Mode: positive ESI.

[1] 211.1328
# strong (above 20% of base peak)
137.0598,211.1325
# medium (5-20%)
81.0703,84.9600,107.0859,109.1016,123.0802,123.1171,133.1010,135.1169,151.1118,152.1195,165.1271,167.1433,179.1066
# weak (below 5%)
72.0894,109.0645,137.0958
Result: Composition C12H19O3+; not identified further. Retention time: 18.0 min.
Fragment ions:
211.1325: C12H19O3+ precursor
179.1066: C11H15O2+ (CH4O lost)
167.1433: C11H19O+ (CO2 lost)
165.1271: C11H17O+ (CH2O2 lost)
151.1118: C10H15O+ (C2H4O2 lost)
137.0958: C9H13O+ (C3H6O2 lost)
137.0598: C8H9O2+ (C4H10O lost)
135.1169: C10H15+ (C2H4O3 lost)
133.1010: C10H13+ (C2H6O3 lost)
123.1171: C9H15+ (C3H4O3 lost)
123.0802: C8H11O+ (C4H8O2 lost)
109.1016: C8H13+
109.0645: C7H9O+
107.0859: C8H11+
81.0703: C6H9+

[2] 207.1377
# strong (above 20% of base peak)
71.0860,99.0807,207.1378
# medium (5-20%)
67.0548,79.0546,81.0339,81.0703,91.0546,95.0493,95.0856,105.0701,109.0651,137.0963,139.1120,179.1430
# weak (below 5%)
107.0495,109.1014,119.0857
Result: Composition C13H19O2+; not identified further. Retention time: 18.0 min.
Fragment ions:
207.1378: C13H19O2+ precursor
179.1430: C12H19O+ (CO lost)
139.1120: C9H15O+ (C4H4O lost)
137.0963: C9H13O+ (C4H6O lost)
119.0857: C9H11+ (C4H8O2 lost)
109.1014: C8H13+ (C5H6O2 lost)
109.0651: C7H9O+ (C6H10O lost)
107.0495: C7H7O+
105.0701: C8H9+
99.0807: C6H11O+
95.0856: C7H11+
95.0493: C6H7O+
91.0546: C7H7+
81.0703: C6H9+
81.0339: C5H5O+
79.0546: C6H7+
71.0860: C5H11+
67.0548: C5H7+

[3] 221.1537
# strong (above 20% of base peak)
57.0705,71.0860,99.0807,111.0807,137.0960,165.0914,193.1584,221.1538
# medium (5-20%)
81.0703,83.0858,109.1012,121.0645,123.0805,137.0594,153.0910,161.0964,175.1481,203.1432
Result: Composition C14H21O2+; not identified further. Retention time: 18.1 min.
Fragment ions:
221.1538: C14H21O2+ precursor
203.1432: C14H19O+ (H2O lost)
193.1584: C13H21O+ (CO lost)
175.1481: C13H19+ (CH2O2 lost)
165.0914: C10H13O2+ (C4H8 lost)
161.0964: C11H13O+ (C3H8O lost)
153.0910: C9H13O2+ (C5H8 lost)
137.0960: C9H13O+ (C5H8O lost)
137.0594: C8H9O2+ (C6H12 lost)
123.0805: C8H11O+ (C6H10O lost)
121.0645: C8H9O+
111.0807: C7H11O+
109.1012: C8H13+
99.0807: C6H11O+
83.0858: C6H11+
81.0703: C6H9+
71.0860: C5H11+
57.0705: C4H9+

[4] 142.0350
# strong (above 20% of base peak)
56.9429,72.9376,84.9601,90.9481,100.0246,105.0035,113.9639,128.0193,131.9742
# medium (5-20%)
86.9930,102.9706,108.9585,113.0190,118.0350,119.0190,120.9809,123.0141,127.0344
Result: Unknown. Retention time: 18.1 min.

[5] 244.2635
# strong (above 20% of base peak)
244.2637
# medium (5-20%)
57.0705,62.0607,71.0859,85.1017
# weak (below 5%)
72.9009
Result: Ion C15H34NO+, likely [M+H]+ of C15H33NO; structure open. Retention time: 18.1 min.
Fragment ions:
244.2637: C15H34NO+ precursor
85.1017: C6H13+
71.0859: C5H11+
62.0607: C2H8NO+
57.0705: C4H9+
Candidates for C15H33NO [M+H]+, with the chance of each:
2-(tridecan-2-ylamino)ethanol, CCCCCCCCCCCC(C)NCCO: 0.16
other: 0.84

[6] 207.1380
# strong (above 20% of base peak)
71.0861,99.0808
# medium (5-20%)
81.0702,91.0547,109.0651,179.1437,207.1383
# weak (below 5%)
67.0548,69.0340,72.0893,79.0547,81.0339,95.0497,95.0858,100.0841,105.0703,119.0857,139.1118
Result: Composition C13H19O2+; not identified further. Retention time: 18.1 min.
Fragment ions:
207.1383: C13H19O2+ precursor
179.1437: C12H19O+ (CO lost)
139.1118: C9H15O+ (C4H4O lost)
109.0651: C7H9O+ (C6H10O lost)
105.0703: C8H9+
99.0808: C6H11O+
91.0547: C7H7+
81.0702: C6H9+
81.0339: C5H5O+
71.0861: C5H11+
67.0548: C5H7+

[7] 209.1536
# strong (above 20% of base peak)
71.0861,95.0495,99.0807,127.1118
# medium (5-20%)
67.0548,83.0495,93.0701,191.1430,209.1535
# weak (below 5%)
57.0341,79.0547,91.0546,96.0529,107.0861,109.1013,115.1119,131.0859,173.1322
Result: Composition C13H21O2+; not identified further. Retention time: 18.1 min.
Fragment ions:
209.1535: C13H21O2+ precursor
191.1430: C13H19O+ (H2O lost)
173.1322: C13H17+ (2 H2O lost)
127.1118: C8H15O+ (C5H6O lost)
109.1013: C8H13+
99.0807: C6H11O+
95.0495: C6H7O+
93.0701: C7H9+
83.0495: C5H7O+
71.0861: C5H11+
67.0548: C5H7+

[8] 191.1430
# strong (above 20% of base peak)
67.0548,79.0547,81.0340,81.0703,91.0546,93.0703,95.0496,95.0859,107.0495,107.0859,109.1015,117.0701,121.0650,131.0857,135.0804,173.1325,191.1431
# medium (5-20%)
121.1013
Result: Composition C13H19O+; not identified further. Retention time: 18.2 min.
Fragment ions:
191.1431: C13H19O+ precursor
173.1325: C13H17+ (H2O lost)
135.0804: C9H11O+ (C4H8 lost)
131.0857: C10H11+ (C3H8O lost)
121.1013: C9H13+ (C4H6O lost)
121.0650: C8H9O+ (C5H10 lost)
117.0701: C9H9+ (C4H10O lost)
109.1015: C8H13+ (C5H6O lost)
107.0859: C8H11+ (C5H8O lost)
107.0495: C7H7O+ (C6H12 lost)
95.0859: C7H11+ (C6H8O lost)
95.0496: C6H7O+ (C7H12 lost)
93.0703: C7H9+ (C6H10O lost)
91.0546: C7H7+
81.0703: C6H9+
81.0340: C5H5O+
79.0547: C6H7+
67.0548: C5H7+

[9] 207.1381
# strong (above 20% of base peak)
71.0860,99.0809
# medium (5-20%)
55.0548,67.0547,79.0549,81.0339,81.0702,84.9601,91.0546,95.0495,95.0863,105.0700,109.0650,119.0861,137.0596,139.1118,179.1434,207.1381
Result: Composition C13H19O2+; not identified further. Retention time: 18.2 min.
Fragment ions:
207.1381: C13H19O2+ precursor
179.1434: C12H19O+ (CO lost)
139.1118: C9H15O+ (C4H4O lost)
137.0596: C8H9O2+ (C5H10 lost)
119.0861: C9H11+ (C4H8O2 lost)
109.0650: C7H9O+ (C6H10O lost)
105.0700: C8H9+
99.0809: C6H11O+
95.0863: C7H11+
95.0495: C6H7O+
91.0546: C7H7+
81.0702: C6H9+
81.0339: C5H5O+
79.0549: C6H7+
71.0860: C5H11+
67.0547: C5H7+
55.0548: C4H7+

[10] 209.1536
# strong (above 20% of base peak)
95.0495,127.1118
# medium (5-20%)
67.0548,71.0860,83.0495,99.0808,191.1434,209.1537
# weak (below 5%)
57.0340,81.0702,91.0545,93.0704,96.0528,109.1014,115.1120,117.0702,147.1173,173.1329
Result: Composition C13H21O2+; not identified further. Retention time: 18.3 min.
Fragment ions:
209.1537: C13H21O2+ precursor
191.1434: C13H19O+ (H2O lost)
127.1118: C8H15O+ (C5H6O lost)
99.0808: C6H11O+
95.0495: C6H7O+
83.0495: C5H7O+
71.0860: C5H11+
67.0548: C5H7+

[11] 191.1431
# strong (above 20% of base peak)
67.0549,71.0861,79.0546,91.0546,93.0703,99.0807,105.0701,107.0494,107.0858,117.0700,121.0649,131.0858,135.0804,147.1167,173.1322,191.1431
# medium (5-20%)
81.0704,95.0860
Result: Composition C13H19O+; not identified further. Retention time: 18.3 min.
Fragment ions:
191.1431: C13H19O+ precursor
173.1322: C13H17+ (H2O lost)
147.1167: C11H15+ (C2H4O lost)
135.0804: C9H11O+ (C4H8 lost)
131.0858: C10H11+ (C3H8O lost)
121.0649: C8H9O+ (C5H10 lost)
117.0700: C9H9+ (C4H10O lost)
107.0858: C8H11+ (C5H8O lost)
107.0494: C7H7O+ (C6H12 lost)
105.0701: C8H9+ (C5H10O lost)
99.0807: C6H11O+ (C7H8 lost)
95.0860: C7H11+ (C6H8O lost)
93.0703: C7H9+ (C6H10O lost)
91.0546: C7H7+
81.0704: C6H9+
79.0546: C6H7+
71.0861: C5H11+
67.0549: C5H7+

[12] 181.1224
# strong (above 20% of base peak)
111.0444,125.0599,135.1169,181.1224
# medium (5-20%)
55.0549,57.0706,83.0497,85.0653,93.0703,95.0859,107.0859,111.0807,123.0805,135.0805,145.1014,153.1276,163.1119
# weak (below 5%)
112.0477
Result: Composition C11H17O2+; not identified further. Retention time: 18.3 min.
Fragment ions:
181.1224: C11H17O2+ precursor
163.1119: C11H15O+ (H2O lost)
153.1276: C10H17O+ (CO lost)
145.1014: C11H13+ (2 H2O lost)
135.1169: C10H15+ (CH2O2 lost)
135.0805: C9H11O+ (C2H6O lost)
125.0599: C7H9O2+ (C4H8 lost)
123.0805: C8H11O+ (C3H6O lost)
111.0807: C7H11O+ (C4H6O lost)
111.0444: C6H7O2+ (C5H10 lost)
107.0859: C8H11+ (C3H6O2 lost)
95.0859: C7H11+ (C4H6O2 lost)
93.0703: C7H9+ (C4H8O2 lost)
85.0653: C5H9O+ (C6H8O lost)
83.0497: C5H7O+ (C6H10O lost)
57.0706: C4H9+
55.0549: C4H7+

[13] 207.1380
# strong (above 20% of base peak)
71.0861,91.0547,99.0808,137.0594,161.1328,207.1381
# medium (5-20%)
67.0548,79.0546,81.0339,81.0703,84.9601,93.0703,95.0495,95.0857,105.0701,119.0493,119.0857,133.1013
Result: Composition C13H19O2+; not identified further. Retention time: 18.3 min.
Fragment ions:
207.1381: C13H19O2+ precursor
161.1328: C12H17+ (CH2O2 lost)
137.0594: C8H9O2+ (C5H10 lost)
133.1013: C10H13+ (C3H6O2 lost)
119.0857: C9H11+ (C4H8O2 lost)
119.0493: C8H7O+ (C5H12O lost)
105.0701: C8H9+
99.0808: C6H11O+
95.0857: C7H11+
95.0495: C6H7O+
93.0703: C7H9+
91.0547: C7H7+
81.0703: C6H9+
81.0339: C5H5O+
79.0546: C6H7+
71.0861: C5H11+
67.0548: C5H7+

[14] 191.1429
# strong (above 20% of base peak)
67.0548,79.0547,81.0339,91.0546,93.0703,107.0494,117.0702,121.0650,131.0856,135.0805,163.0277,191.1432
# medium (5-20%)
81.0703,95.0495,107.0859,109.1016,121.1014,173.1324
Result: Composition C13H19O+; not identified further. Retention time: 18.4 min.
Fragment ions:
191.1432: C13H19O+ precursor
173.1324: C13H17+ (H2O lost)
135.0805: C9H11O+ (C4H8 lost)
131.0856: C10H11+ (C3H8O lost)
121.1014: C9H13+ (C4H6O lost)
121.0650: C8H9O+ (C5H10 lost)
117.0702: C9H9+ (C4H10O lost)
109.1016: C8H13+ (C5H6O lost)
107.0859: C8H11+ (C5H8O lost)
107.0494: C7H7O+ (C6H12 lost)
95.0495: C6H7O+ (C7H12 lost)
93.0703: C7H9+ (C6H10O lost)
91.0546: C7H7+
81.0703: C6H9+
81.0339: C5H5O+
79.0547: C6H7+
67.0548: C5H7+

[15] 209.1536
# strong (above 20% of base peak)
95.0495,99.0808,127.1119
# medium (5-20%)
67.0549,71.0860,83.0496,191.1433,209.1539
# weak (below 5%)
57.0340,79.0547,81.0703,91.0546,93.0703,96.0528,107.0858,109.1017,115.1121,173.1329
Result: Composition C13H21O2+; not identified further. Retention time: 18.4 min.
Fragment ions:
209.1539: C13H21O2+ precursor
191.1433: C13H19O+ (H2O lost)
173.1329: C13H17+ (2 H2O lost)
127.1119: C8H15O+ (C5H6O lost)
109.1017: C8H13+
99.0808: C6H11O+
95.0495: C6H7O+
83.0496: C5H7O+
71.0860: C5H11+
67.0549: C5H7+

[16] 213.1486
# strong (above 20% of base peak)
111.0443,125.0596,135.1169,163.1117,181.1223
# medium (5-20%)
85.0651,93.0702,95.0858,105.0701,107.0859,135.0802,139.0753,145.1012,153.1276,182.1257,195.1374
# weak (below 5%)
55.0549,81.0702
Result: Composition C12H21O3+; not identified further. Retention time: 18.4 min.
Fragment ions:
181.1223: C11H17O2+ (CH4O lost)
163.1117: C11H15O+ (CH6O2 lost)
153.1276: C10H17O+ (C2H4O2 lost)
145.1012: C11H13+ (CH8O3 lost)
139.0753: C8H11O2+ (C4H10O lost)
135.1169: C10H15+ (C2H6O3 lost)
135.0802: C9H11O+ (C3H10O2 lost)
125.0596: C7H9O2+ (C5H12O lost)
111.0443: C6H7O2+
107.0859: C8H11+
105.0701: C8H9+
95.0858: C7H11+
93.0702: C7H9+
85.0651: C5H9O+
81.0702: C6H9+
55.0549: C4H7+

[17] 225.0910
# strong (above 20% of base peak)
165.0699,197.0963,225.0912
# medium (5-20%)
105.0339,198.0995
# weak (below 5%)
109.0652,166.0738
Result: Composition C15H13O2+; not identified further. Retention time: 18.4 min.
Fragment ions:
225.0912: C15H13O2+ precursor
197.0963: C14H13O+ (CO lost)
165.0699: C13H9+ (C2H4O2 lost)
105.0339: C7H5O+

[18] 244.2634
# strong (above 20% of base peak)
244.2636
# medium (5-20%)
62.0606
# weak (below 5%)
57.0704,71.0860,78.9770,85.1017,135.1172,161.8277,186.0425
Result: Ion C15H34NO+, likely [M+H]+ of C15H33NO; structure open. Retention time: 18.4 min.
Fragment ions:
244.2636: C15H34NO+ precursor
85.1017: C6H13+
71.0860: C5H11+
62.0606: C2H8NO+
57.0704: C4H9+
Candidates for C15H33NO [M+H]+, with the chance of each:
2-(tridecan-2-ylamino)ethanol, CCCCCCCCCCCC(C)NCCO: 0.15
other: 0.85

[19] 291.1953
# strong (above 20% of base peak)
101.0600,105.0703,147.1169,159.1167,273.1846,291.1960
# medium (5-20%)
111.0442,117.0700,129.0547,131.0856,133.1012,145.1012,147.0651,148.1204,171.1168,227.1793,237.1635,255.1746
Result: Composition C18H27O3+; not identified further. Retention time: 18.5 min.
Fragment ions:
291.1960: C18H27O3+ precursor
273.1846: C18H25O2+ (H2O lost)
255.1746: C18H23O+ (2 H2O lost)
237.1635: C18H21+ (3 H2O lost)
227.1793: C17H23+ (CH2O2 + H2O lost)
171.1168: C13H15+
159.1167: C12H15+
147.1169: C11H15+
145.1012: C11H13+
133.1012: C10H13+
131.0856: C10H11+
129.0547: C6H9O3+
117.0700: C9H9+
111.0442: C6H7O2+
105.0703: C8H9+
101.0600: C5H9O2+

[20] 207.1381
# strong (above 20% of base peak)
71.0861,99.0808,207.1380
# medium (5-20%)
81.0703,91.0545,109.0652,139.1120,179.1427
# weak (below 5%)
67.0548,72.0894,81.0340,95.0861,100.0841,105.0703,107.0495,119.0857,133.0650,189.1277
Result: Composition C13H19O2+; not identified further. Retention time: 18.6 min.
Fragment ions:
207.1380: C13H19O2+ precursor
179.1427: C12H19O+ (CO lost)
139.1120: C9H15O+ (C4H4O lost)
109.0652: C7H9O+ (C6H10O lost)
99.0808: C6H11O+
91.0545: C7H7+
81.0703: C6H9+
71.0861: C5H11+

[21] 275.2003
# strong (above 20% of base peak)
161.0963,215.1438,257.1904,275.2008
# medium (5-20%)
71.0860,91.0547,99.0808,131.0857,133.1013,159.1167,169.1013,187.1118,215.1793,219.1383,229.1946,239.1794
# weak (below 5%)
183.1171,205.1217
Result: Composition C18H27O2+; not identified further. Retention time: 18.6 min.
Fragment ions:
275.2008: C18H27O2+ precursor
257.1904: C18H25O+ (H2O lost)
239.1794: C18H23+ (2 H2O lost)
219.1383: C14H19O2+ (C4H8 lost)
215.1793: C16H23+ (C2H4O2 lost)
215.1438: C15H19O+ (C3H8O lost)
187.1118: C13H15O+ (C5H12O lost)
161.0963: C11H13O+
159.1167: C12H15+
133.1013: C10H13+
131.0857: C10H11+
99.0808: C6H11O+
91.0547: C7H7+
71.0860: C5H11+

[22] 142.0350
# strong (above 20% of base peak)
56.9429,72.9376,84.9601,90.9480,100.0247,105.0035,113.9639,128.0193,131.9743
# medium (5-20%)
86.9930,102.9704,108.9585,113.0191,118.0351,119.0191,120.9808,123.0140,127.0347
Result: No confident match or formula. Retention time: 18.7 min.

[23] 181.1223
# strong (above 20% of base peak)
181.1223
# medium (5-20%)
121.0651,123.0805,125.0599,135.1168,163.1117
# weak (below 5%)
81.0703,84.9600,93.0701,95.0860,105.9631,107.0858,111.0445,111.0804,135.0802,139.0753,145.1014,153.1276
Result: Ion C11H17O2+, likely [M+H]+ of C11H16O2; structure open. Retention time: 18.7 min.
Fragment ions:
181.1223: C11H17O2+ precursor
163.1117: C11H15O+ (H2O lost)
153.1276: C10H17O+ (CO lost)
145.1014: C11H13+ (2 H2O lost)
139.0753: C8H11O2+ (C3H6 lost)
135.1168: C10H15+ (CH2O2 lost)
135.0802: C9H11O+ (C2H6O lost)
125.0599: C7H9O2+ (C4H8 lost)
123.0805: C8H11O+ (C3H6O lost)
121.0651: C8H9O+ (C3H8O lost)
111.0804: C7H11O+ (C4H6O lost)
111.0445: C6H7O2+ (C5H10 lost)
107.0858: C8H11+ (C3H6O2 lost)
95.0860: C7H11+ (C4H6O2 lost)
93.0701: C7H9+ (C4H8O2 lost)
81.0703: C6H9+

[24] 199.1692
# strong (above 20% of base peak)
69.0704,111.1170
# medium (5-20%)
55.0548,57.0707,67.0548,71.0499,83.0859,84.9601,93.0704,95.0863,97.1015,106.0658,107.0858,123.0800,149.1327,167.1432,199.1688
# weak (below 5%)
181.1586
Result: Composition C12H23O2+; not identified further. Retention time: 18.8 min.
Fragment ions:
199.1688: C12H23O2+ precursor
181.1586: C12H21O+ (H2O lost)
167.1432: C11H19O+ (CH4O lost)
149.1327: C11H17+ (CH6O2 lost)
111.1170: C8H15+ (C4H8O2 lost)
107.0858: C8H11+ (C4H12O2 lost)
97.1015: C7H13+
95.0863: C7H11+
93.0704: C7H9+
83.0859: C6H11+
71.0499: C4H7O+
69.0704: C5H9+
67.0548: C5H7+
57.0707: C4H9+
55.0548: C4H7+

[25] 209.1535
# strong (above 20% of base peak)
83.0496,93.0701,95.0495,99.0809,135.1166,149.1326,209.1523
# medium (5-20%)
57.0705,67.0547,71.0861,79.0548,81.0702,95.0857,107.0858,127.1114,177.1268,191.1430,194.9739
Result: Composition C13H21O2+; not identified further. Retention time: 18.8 min.
Fragment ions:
209.1523: C13H21O2+ precursor
191.1430: C13H19O+ (H2O lost)
149.1326: C11H17+ (C2H4O2 lost)
135.1166: C10H15+ (C3H6O2 lost)
127.1114: C8H15O+ (C5H6O lost)
107.0858: C8H11+
99.0809: C6H11O+
95.0857: C7H11+
95.0495: C6H7O+
93.0701: C7H9+
83.0496: C5H7O+
81.0702: C6H9+
79.0548: C6H7+
71.0861: C5H11+
67.0547: C5H7+
57.0705: C4H9+

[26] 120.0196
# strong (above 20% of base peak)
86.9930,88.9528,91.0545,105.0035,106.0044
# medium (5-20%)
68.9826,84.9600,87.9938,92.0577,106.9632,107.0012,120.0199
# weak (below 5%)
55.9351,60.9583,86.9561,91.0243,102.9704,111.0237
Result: No confident match or formula. Retention time: 18.8 min.

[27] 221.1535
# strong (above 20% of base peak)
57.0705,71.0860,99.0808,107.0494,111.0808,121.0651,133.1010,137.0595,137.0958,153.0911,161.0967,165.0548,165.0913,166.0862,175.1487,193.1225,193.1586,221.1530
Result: Composition C14H21O2+; not identified further. Retention time: 18.9 min.
Fragment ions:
221.1530: C14H21O2+ precursor
193.1586: C13H21O+ (CO lost)
193.1225: C12H17O2+ (C2H4 lost)
175.1487: C13H19+ (CH2O2 lost)
165.0913: C10H13O2+ (C4H8 lost)
161.0967: C11H13O+ (C3H8O lost)
153.0911: C9H13O2+ (C5H8 lost)
137.0958: C9H13O+ (C5H8O lost)
137.0595: C8H9O2+ (C6H12 lost)
133.1010: C10H13+ (C4H8O2 lost)
121.0651: C8H9O+
111.0808: C7H11O+
107.0494: C7H7O+
99.0808: C6H11O+
71.0860: C5H11+
57.0705: C4H9+

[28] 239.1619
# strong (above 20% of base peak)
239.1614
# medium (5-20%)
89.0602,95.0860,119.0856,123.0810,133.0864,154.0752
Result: Ion C12H24NaO3+, likely [M+Na]+ of C12H24O3; structure open. Another ion of the same compound would help confirm this. Retention time: 18.9 min.
Fragment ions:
239.1614: C12H24NaO3+ precursor
123.0810: C8H11O+
119.0856: C9H11+
95.0860: C7H11+

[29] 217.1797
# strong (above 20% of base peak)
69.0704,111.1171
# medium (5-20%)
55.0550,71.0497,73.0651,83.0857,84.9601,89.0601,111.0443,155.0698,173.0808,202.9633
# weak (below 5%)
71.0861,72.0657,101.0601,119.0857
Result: Ion C12H25O3+, likely [M+H]+ of C12H24O3; structure open. Retention time: 18.9 min.
Fragment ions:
119.0857: C9H11+ (C3H14O3 lost)
111.1171: C8H15+
101.0601: C5H9O2+
83.0857: C6H11+
73.0651: C4H9O+
71.0861: C5H11+
71.0497: C4H7O+
69.0704: C5H9+
55.0550: C4H7+
Candidates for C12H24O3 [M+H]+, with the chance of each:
CC(C)C(=O)OCC(C)(C)C(O)C(C)C: 0.28
(1-hydroxy-2,2,4-trimethylpentan-3-yl) 2-methylpropanoate, CC(C)C(=O)OC(C(C)C)C(C)(C)CO: 0.07
3-hydroxy-2,4,4-trimethylpentyl 2-methylpropanoate, CC(C)C(=O)OCC(C)C(O)C(C)(C)C: 0.03
CC(C)C(=O)OC(C(C)CO)C(C)(C)C: 0.03
other: 0.59

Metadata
Species: Pavona decussata
Mass spectrometer: ThermoTM Q-ExactiveTM mass spectrometer
Preparation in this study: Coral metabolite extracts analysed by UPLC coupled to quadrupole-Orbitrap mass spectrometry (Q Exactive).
Run details: material: coral
Title: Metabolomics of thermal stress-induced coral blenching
